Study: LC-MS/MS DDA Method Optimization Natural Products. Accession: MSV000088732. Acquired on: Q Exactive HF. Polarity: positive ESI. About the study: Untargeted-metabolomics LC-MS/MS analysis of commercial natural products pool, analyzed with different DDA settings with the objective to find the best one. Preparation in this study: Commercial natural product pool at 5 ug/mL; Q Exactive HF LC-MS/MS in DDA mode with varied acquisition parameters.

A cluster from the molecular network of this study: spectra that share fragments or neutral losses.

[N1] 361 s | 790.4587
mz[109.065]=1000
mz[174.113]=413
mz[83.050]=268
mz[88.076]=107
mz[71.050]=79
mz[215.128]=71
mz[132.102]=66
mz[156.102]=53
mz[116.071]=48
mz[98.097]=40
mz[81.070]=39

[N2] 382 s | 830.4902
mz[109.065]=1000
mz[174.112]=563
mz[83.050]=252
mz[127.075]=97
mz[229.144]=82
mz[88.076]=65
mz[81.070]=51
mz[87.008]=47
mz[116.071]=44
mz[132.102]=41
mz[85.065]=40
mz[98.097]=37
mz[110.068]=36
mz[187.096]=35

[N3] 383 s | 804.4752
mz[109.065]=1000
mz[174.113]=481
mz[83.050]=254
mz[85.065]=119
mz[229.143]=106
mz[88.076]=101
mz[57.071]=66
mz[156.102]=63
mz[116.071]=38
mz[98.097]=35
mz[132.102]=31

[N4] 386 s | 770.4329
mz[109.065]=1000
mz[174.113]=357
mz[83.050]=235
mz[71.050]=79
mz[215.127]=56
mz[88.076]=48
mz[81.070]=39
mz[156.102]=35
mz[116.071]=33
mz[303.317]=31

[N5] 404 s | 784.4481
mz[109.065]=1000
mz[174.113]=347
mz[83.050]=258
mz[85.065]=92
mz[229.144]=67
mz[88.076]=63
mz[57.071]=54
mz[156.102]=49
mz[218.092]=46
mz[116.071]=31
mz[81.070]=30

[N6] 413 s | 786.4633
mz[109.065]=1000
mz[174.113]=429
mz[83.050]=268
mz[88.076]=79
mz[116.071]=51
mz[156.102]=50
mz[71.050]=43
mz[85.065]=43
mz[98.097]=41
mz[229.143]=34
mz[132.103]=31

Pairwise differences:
N3 = N5 +H4O (20.027)
N5 = N4 +CH2 (14.015)
N3 = N1 +CH2 (14.016)
N3 = N6 +H2O (18.012)
N2 = N3 +C2H2 (26.015)

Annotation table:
N5: Assigned ions: 229.144 C12H21O4+, 174.113 C8H16NO3+, 109.065 C7H9O+, 88.076 C4H10NO+, 85.065 C5H9O+, 83.050 C5H7O+. Niddamycin B, COC1C(O)CC(=O)OC(C)CC=CC=CC(=O)C(C)CC(CC=O)C1OC1OC(C)C(OC2CC(C)(O)C(OC(=O)CC(C)C)C(C)O2)C(N(C)C)C1O or a close isomer (C40H65NO14, [M+H]+).
N3: The ion is C40H70NO15+.
N4: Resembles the [M+H]+ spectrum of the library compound (COC1C(O)CC(=O)OC(C)C=CC=CCC(=O)C(C)CC(CC=O)C1OC1OC(C)C(OC2CC(C)(O)C(OC(=O)CC(C)C)C(C)O2)C(N(C)C)C1O, m/z 784.4478); the precursor differs by -CH2. (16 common, 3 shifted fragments) That gives C39H63NO14 ([M+H]+). Probably one CH2 fewer (demethylated form or lower homolog); the site is not known.
N1: The ion is C39H68NO15+. Class: Fatty Acyls.
N6: [M+H]+ of Turimycin H-5 (C40H67NO14); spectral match. COC1C(O)CC(=O)OC(C)CC=CC=CC(O)C(C)CC(CC=O)C1OC1OC(C)C(OC2CC(C)(O)C(OC(=O)CC(C)C)C(C)O2)C(N(C)C)C1O. Class: Organooxygen compounds.
N2: The ion is C42H72NO15+. Class: Carboxylic acids and derivatives.
